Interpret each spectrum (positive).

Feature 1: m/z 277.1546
picco 277.1552: 10000 C15H21N2O3+ precursor;
picco 245.1285: 6743 C14H17N2O2+ (CH4O lost);
picco 259.1443: 1810 C15H19N2O2+ (H2O lost);
picco 229.1332: 483 C14H17N2O+ (CH4O2 lost);
picco 217.1349: 385;
picco 230.9571: 341;
picco 231.1156: 300;
picco 259.1074: 255;
picco 230.1051: 252;
picco 231.1505: 214;
picco 212.9462: 213;
picco 202.1100: 190;
picco 227.1190: 166;
picco 260.0917: 160;
picco 233.1287: 154;
picco 232.0963: 149;
picco 84.9597: 148;
picco 233.1649: 146;
picco 189.1022: 137
Assignment: Best ion formula, uncertain: C15H21N2O3+. Confidence 0.74. Retention time: 3.7 min.
Possible structures for C15H20N2O3 [M+H]+ (probability): COC12ONC(c3ccccc3O)C1N1CCC2CC1: 0.18; none of these: 0.82

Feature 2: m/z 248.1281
picco 230.1176: 10000 C14H16NO2+ (H2O lost);
picco 248.1279: 7046 C14H18NO3+ precursor;
picco 202.1225: 1969 C13H16NO+ (CH2O2 lost);
picco 96.0808: 992 C6H10N+;
picco 202.1585: 667;
picco 230.1550: 534;
picco 187.0989: 360;
picco 215.0942: 312;
picco 160.1121: 222;
picco 122.0965: 213;
picco 174.1270: 213
Assignment: Ion C14H18NO3+, likely [M+H]+ of C14H17NO3; structure open. Confidence 0.85. Retention time: 3.7 min.

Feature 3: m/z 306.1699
picco 306.1700: 10000 C17H24NO4+ precursor;
picco 274.1440: 2561 C16H20NO3+ (CH4O lost);
picco 288.1602: 1975 C17H22NO3+ (H2O lost);
picco 96.0807: 1646 C6H10N+;
picco 256.1332: 1400 C16H18NO2+ (CH6O2 lost);
picco 228.1384: 1027 C15H18NO+ (C2H6O3 lost);
picco 260.1646: 570 C16H22NO2+ (CH2O2 lost);
picco 205.0858: 468 C12H13O3+;
picco 214.0862: 329;
picco 173.0597: 247 C11H9O2+;
picco 288.1944: 215;
picco 191.0701: 206 C11H11O3+;
picco 119.0854: 195 C9H11+;
picco 177.0910: 163 C11H13O2+;
picco 86.0600: 144 C4H8NO+;
picco 228.1042: 138;
picco 143.0854: 137 C11H11+;
picco 273.1356: 133;
picco 238.1227: 133 C16H16NO+ (CH8O3 lost);
picco 260.2001: 124;
picco 270.1502: 122;
picco 200.1434: 117 C14H18N+;
picco 210.1282: 108 C15H16N+ (C2H8O4 lost);
picco 145.0647: 106 C10H9O+;
picco 83.0730: 83;
picco 163.0754: 65;
picco 246.1491: 64;
picco 183.1166: 59
Assignment: Ion C17H24NO4+, likely [M+H]+ of C17H23NO4; structure open. Confidence 0.88. Retention time: 3.7 min.

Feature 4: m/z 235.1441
picco 203.1178: 10000 C12H15N2O+ (CH4O lost);
picco 235.1441: 4158 C13H19N2O2+ precursor;
picco 217.1337: 1057 C13H17N2O+ (H2O lost);
picco 175.1230: 508 C11H15N2+ (C2H4O2 lost);
picco 146.0837: 404;
picco 188.0943: 377
Assignment: Ion C13H19N2O2+, likely [M+H]+ of C13H18N2O2; structure open. Confidence 0.74. Retention time: 3.6 min.

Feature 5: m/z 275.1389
picco 243.1129: 10000 C14H15N2O2+ (CH4O lost);
picco 275.1388: 9697 C15H19N2O3+ precursor;
picco 258.1125: 7070 C15H16NO3+ (NH3 lost);
picco 175.0867: 2466 C10H11N2O+;
picco 257.1282: 2169 C15H17N2O2+ (H2O lost);
picco 215.1184: 1097 C13H15N2O+ (C2H4O2 lost);
picco 229.1346: 767 C14H17N2O+ (CH2O2 lost);
picco 257.0921: 621;
picco 230.1181: 443 C14H16NO2+ (CH3NO lost);
picco 138.0548: 318;
picco 210.9512: 306;
picco 225.1026: 305;
picco 202.1227: 280
Assignment: The ion is C15H19N2O3+. Confidence 0.95. Retention time: 3.9 min.

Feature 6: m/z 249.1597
picco 249.1598: 10000 C14H21N2O2+ precursor;
picco 231.1491: 4944 C14H19N2O+ (H2O lost);
picco 231.1199: 718;
picco 203.1542: 695 C13H19N2+ (CH2O2 lost);
picco 188.1307: 451;
picco 216.1256: 370;
picco 231.0780: 355;
picco 205.1696: 321 C13H21N2+ (CO2 lost);
picco 221.0930: 198;
picco 207.1127: 185;
picco 203.1221: 133;
picco 204.1018: 127;
picco 187.1220: 118
Assignment: Ion C14H21N2O2+, likely [M+H]+ of C14H20N2O2; structure open. Confidence 0.87. Retention time: 3.7 min.

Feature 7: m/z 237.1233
picco 237.1237: 10000 C12H17N2O3+ precursor;
picco 164.1070: 4270 C10H14NO+ (C2H3NO2 lost);
picco 192.1018: 3667 C11H14NO2+ (CH3NO lost);
picco 98.0600: 1142 C5H8NO+;
picco 140.0705: 1088 C7H10NO2+ (C5H7NO lost);
picco 166.1227: 565 C10H16NO+ (C2HNO2 lost);
picco 220.0966: 474 C12H14NO3+ (NH3 lost);
picco 209.1291: 432 C11H17N2O2+ (CO lost);
picco 96.0444: 410 C5H6NO+;
picco 219.1135: 392 C12H15N2O2+ (H2O lost);
picco 121.1013: 294 C9H13+;
picco 149.0960: 249 C10H13O+ (C2H4N2O2 lost);
picco 191.1062: 218;
picco 124.0756: 205 C7H10NO+;
picco 191.1210: 205;
picco 173.0962: 193;
picco 136.1120: 188 C9H14N+;
picco 205.0973: 182 C11H13N2O2+ (CH4O lost);
picco 177.0911: 181 C11H13O2+ (CH4N2O lost);
picco 93.0699: 166;
picco 145.1015: 157;
picco 119.0856: 150;
picco 107.0855: 144;
picco 121.0650: 131;
picco 135.0802: 124;
picco 159.0806: 121;
picco 136.0756: 118;
picco 131.0856: 111
Assignment: The ion is C12H17N2O3+. Confidence 1.00. Retention time: 4.1 min.

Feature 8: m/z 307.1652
picco 307.1658: 10000 C16H23N2O4+ precursor;
picco 261.1600: 1957 C15H21N2O2+ (CH2O2 lost);
picco 289.1543: 1619 C16H21N2O3+ (H2O lost);
picco 275.1389: 1140 C15H19N2O3+ (CH4O lost);
picco 245.1655: 789 C15H21N2O+ (CH2O3 lost);
picco 263.1395: 602 C14H19N2O3+ (C2H4O lost);
picco 289.1149: 426;
picco 257.1284: 318 C15H17N2O2+ (CH6O2 lost);
picco 245.1309: 304;
picco 289.1937: 273;
picco 290.1396: 260 C16H20NO4+ (NH3 lost);
picco 190.1587: 243 C13H20N+;
picco 263.1762: 240 C15H23N2O2+ (CO2 lost);
picco 229.1327: 228;
picco 173.0962: 221 C12H13O+;
picco 275.1035: 193;
picco 215.1060: 182 C14H15O2+ (C2H8N2O2 lost);
picco 124.0760: 181 C7H10NO+;
picco 145.1011: 179 C11H13+;
picco 159.1169: 172 C12H15+;
picco 157.1014: 172 C12H13+;
picco 246.1478: 170;
picco 187.1123: 169 C13H15O+;
picco 261.1194: 166;
picco 201.0912: 159 C13H13O2+;
picco 159.0807: 157 C11H11O+;
picco 140.0703: 145 C7H10NO2+;
picco 247.1083: 139 C13H15N2O3+ (C3H8O lost)
Assignment: Ion C16H23N2O4+, likely [M+H]+ of C16H22N2O4; structure open. Confidence 0.75. Retention time: 4.0 min.

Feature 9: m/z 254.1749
picco 254.1750: 10000 C14H24NO3+ precursor;
picco 218.1540: 1730 C14H20NO+ (2 H2O lost);
picco 236.1645: 1581 C14H22NO2+ (H2O lost);
picco 114.0914: 374 C6H12NO+;
picco 152.1070: 192 C9H14NO+;
picco 208.1696: 183 C13H22NO+ (CH2O2 lost);
picco 96.0807: 177 C6H10N+;
picco 194.1537: 151 C12H20NO+ (C2H4O2 lost);
picco 105.0697: 133 C8H9+;
picco 212.1278: 109 C11H18NO3+ (C3H6 lost);
picco 95.0855: 108 C7H11+;
picco 150.0913: 105 C9H12NO+;
picco 140.1068: 102 C8H14NO+;
picco 210.1854: 97 C13H24NO+ (CO2 lost);
picco 190.1588: 95 C13H20N+ (CH2O2 + H2O lost);
picco 164.1071: 95 C10H14NO+ (C4H10O2 lost);
picco 236.1296: 90;
picco 176.1433: 81 C12H18N+ (C2H6O3 lost);
picco 133.1010: 78 C10H13+;
picco 81.0700: 78 C6H9+;
picco 107.0856: 77 C8H11+;
picco 190.1226: 74 C12H16NO+ (C2H8O2 lost);
picco 140.0703: 73 C7H10NO2+;
picco 94.0651: 71 C6H8N+;
picco 161.0963: 70 C11H13O+ (C3H11NO2 lost);
picco 122.0962: 67;
picco 109.0647: 66;
picco 93.0698: 65
Assignment: Ion C14H24NO3+, likely [M+H]+ of C14H23NO3; structure open. Confidence 0.85. Retention time: 3.6 min.

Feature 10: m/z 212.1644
picco 212.1645: 10000 C12H22NO2+ precursor;
picco 195.1618: 9219;
picco 180.1383: 4744 C11H18NO+ (CH4O lost);
picco 194.1540: 985 C12H20NO+ (H2O lost);
picco 151.1356: 598;
picco 166.1590: 540 C11H20N+ (CH2O2 lost);
picco 107.0855: 446 C8H11+;
picco 178.1590: 437;
picco 85.0888: 429;
picco 88.9526: 409;
picco 152.1432: 333;
picco 166.1227: 261
Assignment: The ion is C12H22NO2+. Confidence 1.00. Retention time: 3.9 min.

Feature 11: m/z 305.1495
picco 305.1502: 10000 C16H21N2O4+ precursor;
picco 273.1234: 4240 C15H17N2O3+ (CH4O lost);
picco 287.1388: 3702 C16H19N2O3+ (H2O lost);
picco 229.1337: 1268 C14H17N2O+ (C2H4O3 lost);
picco 287.1778: 938;
picco 243.1501: 937 C15H19N2O+ (CH2O3 lost);
picco 227.1184: 705 C14H15N2O+ (C2H6O3 lost);
picco 226.1230: 657 C15H16NO+ (CH5NO3 lost);
picco 259.1435: 569 C15H19N2O2+ (CH2O2 lost);
picco 228.1252: 496 C14H16N2O+•;
picco 269.1288: 491 C16H17N2O2+ (2 H2O lost);
picco 124.0428: 446;
picco 245.1305: 399;
picco 261.0995: 363;
picco 255.1131: 348 C15H15N2O2+ (CH6O2 lost);
picco 261.1642: 316;
picco 140.0707: 299 C7H10NO2+;
picco 214.1100: 260;
picco 288.0886: 242;
picco 270.1114: 242;
picco 273.0951: 235;
picco 264.1243: 225;
picco 287.1032: 221;
picco 213.1024: 197 C13H13N2O+ (C3H8O3 lost);
picco 108.0808: 196 C7H10N+;
picco 241.1357: 177;
picco 109.0648: 169;
picco 186.1149: 168
Assignment: The ion is C16H21N2O4+. Confidence 0.99. Retention time: 3.7 min.

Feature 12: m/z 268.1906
picco 268.1910: 10000 C15H26NO3+ precursor;
picco 250.1798: 598 C15H24NO2+ (H2O lost);
picco 168.1384: 511 C10H18NO+;
picco 208.1688: 360 C13H22NO+ (C2H4O2 lost);
picco 166.1590: 276 C11H20N+;
picco 250.1061: 257;
picco 250.1506: 168;
picco 251.1376: 147;
picco 208.1327: 126 C12H18NO2+ (C3H8O lost);
picco 236.0907: 126;
picco 98.0965: 125 C6H12N+;
picco 234.1124: 125;
picco 190.0866: 118;
picco 107.0857: 107 C8H11+;
picco 84.0811: 101 C5H10N+;
picco 119.0855: 94 C9H11+;
picco 222.1124: 94;
picco 204.1017: 94;
picco 227.0320: 93;
picco 233.1538: 84 C15H21O2+ (H2O + NH3 lost);
picco 232.1000: 83;
picco 232.1693: 82 C15H22NO+ (2 H2O lost);
picco 81.0700: 82 C6H9+;
picco 208.0970: 75;
picco 233.1174: 72;
picco 236.1627: 72;
picco 159.1169: 65 C12H15+;
picco 206.1171: 64 C12H16NO2+ (C3H10O lost)
Assignment: The ion is C15H26NO3+. Confidence 1.00. Retention time: 3.9 min.

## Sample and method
Source given for the study: environmental samples
Instrument: Q Exactive
Material: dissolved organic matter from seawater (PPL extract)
Setting: oxycline
Method: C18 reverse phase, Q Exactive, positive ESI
Extract: solid phase extraction (PPL), methanol
Title: Lab ETNP 2017 and 2018
Tags: DOM, marine metabolomes
MassIVE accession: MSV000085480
